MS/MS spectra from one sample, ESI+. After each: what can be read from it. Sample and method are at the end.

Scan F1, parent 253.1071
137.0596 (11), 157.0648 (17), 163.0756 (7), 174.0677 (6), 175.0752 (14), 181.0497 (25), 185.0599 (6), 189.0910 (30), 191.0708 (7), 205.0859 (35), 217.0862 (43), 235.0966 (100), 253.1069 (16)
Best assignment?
Likely formula C13H16O5 ([M+H]+, ion C13H17O5+). (p = 0.97). Retention 1.7 min.
Peak assignments: 137.0596: C8H9O2+; 157.0648: C11H9O+ (loss of C2H8O4); 163.0756: C10H11O2+ (loss of C3H6O3); 175.0752: C11H11O2+ (loss of C2H6O3); 181.0497: C9H9O4+ (loss of C4H8O); 185.0599: C12H9O2+ (loss of CH8O3); 189.0910: C12H13O2+ (loss of CH2O2 + H2O); 191.0708: C11H11O3+ (loss of C2H6O2); 205.0859: C12H13O3+ (loss of CH4O2); 217.0862: C13H13O3+ (loss of 2 H2O); 235.0966: C13H15O4+ (loss of H2O); 253.1069: C13H17O5+ precursor

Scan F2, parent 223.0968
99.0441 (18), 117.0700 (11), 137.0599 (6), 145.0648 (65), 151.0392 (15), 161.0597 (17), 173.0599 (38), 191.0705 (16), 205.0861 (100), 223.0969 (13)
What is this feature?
Likely formula C12H14O4 ([M+H]+, ion C12H15O4+). (p = 0.94). Retention 2.4 min.
Possible structures for C12H14O4 [M+H]+ (probability): COc1cc(C=CC(=O)CCO)ccc1O (in silico) (0.08); COc1cc(C2CC(=O)CCO2)ccc1O (in silico) (0.05); 4-(4-hydroxy-3-methoxyphenyl)-1-methoxybut-3-en-2-one, COCC(=O)C=Cc1ccc(O)c(OC)c1 (0.03); (4-hydroxy-3-methoxyphenyl)-(oxolan-3-yl)methanone, COc1cc(C(=O)C2CCOC2)ccc1O (0.03); not listed (0.81)
Peak assignments: 99.0441: C5H7O2+; 117.0700: C9H9+; 137.0599: C8H9O2+ (loss of C4H6O2); 145.0648: C10H9O+ (loss of C2H6O3); 151.0392: C8H7O3+ (loss of C4H8O); 161.0597: C10H9O2+ (loss of C2H6O2); 173.0599: C11H9O2+ (loss of CH6O2); 191.0705: C11H11O3+ (loss of CH4O); 205.0861: C12H13O3+ (loss of H2O); 223.0969: C12H15O4+ precursor

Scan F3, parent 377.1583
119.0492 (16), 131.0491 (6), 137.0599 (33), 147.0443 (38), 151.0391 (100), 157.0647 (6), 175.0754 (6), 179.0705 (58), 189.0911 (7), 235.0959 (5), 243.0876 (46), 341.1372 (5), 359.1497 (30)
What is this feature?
Likely formula C20H24O7 ([M+H]+, ion C20H25O7+). (p = 0.95). Retention 2.0 min.
Possible structures for C20H24O7 [M+H]+ (probability): COc1cc(CC(CO)C(CO)C(=O)c2ccc(O)c(OC)c2)ccc1O (in silico) (0.15); not listed (0.85)
Peak assignments: 119.0492: C8H7O+; 131.0491: C9H7O+; 137.0599: C8H9O2+; 147.0443: C9H7O2+; 151.0391: C8H7O3+; 157.0647: C11H9O+; 175.0754: C11H11O2+; 179.0705: C10H11O3+; 189.0911: C12H13O2+; 235.0959: C13H15O4+; 243.0876: C11H15O6+; 341.1372: C20H21O5+ (loss of 2 H2O); 359.1497: C20H23O6+ (loss of H2O)

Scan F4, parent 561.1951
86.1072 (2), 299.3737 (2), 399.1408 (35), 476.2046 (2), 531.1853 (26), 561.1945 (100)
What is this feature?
The ion is C26H34NaO12+. (p = 0.97). Retention 2.0 min.
Possible structures for C26H34O12 [M+Na]+ (probability): Diosbulbinoside F, COC(=O)C1CC(O)CC2C1=C(OC1OC(CO)C(O)C(O)C1O)CC1C(=O)OC(c3ccoc3)CC12C (0.14); not listed (0.86)
Peak assignments: 399.1408: C20H24NaO7+; 531.1853: C25H32NaO11+ (loss of CH2O); 561.1945: C26H34NaO12+ precursor

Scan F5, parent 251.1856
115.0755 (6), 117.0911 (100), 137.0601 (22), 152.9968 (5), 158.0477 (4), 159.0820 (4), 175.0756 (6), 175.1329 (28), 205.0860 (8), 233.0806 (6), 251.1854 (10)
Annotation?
Likely formula C12H26O5 ([M+H]+, ion C12H27O5+). (p = 0.95). Retention 2.4 min.
Possible structures for C12H26O5 [M+H]+ (probability): CC(O)COCC(C)OC(C)COCC(C)O (0.29); Tetrapropylene glycol, CC(O)COC(C)COC(C)COC(C)CO (0.18); CC(O)COC(C)COCC(C)OCC(C)O (0.17); 1-[2-[2-(2-hydroxypropoxy)propoxy]propoxy]propan-2-ol, CC(O)COCC(C)OCC(C)OCC(C)O (0.09); 3-[3-[3-(3-hydroxypropoxy)propoxy]propoxy]propan-1-ol, OCCCOCCCOCCCOCCCO (0.09); not listed (0.18)
Peak assignments: 115.0755: C6H11O2+; 117.0911: C6H13O2+; 175.1329: C9H19O3+ (loss of C3H8O2); 251.1854: C12H27O5+ precursor

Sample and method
Source: Cucumis melo
Acquired on: Q Exactive
Sample: material: root; treatment: Bacillus FZB42
Project: bacterized plants
Tags: Bacterized plants
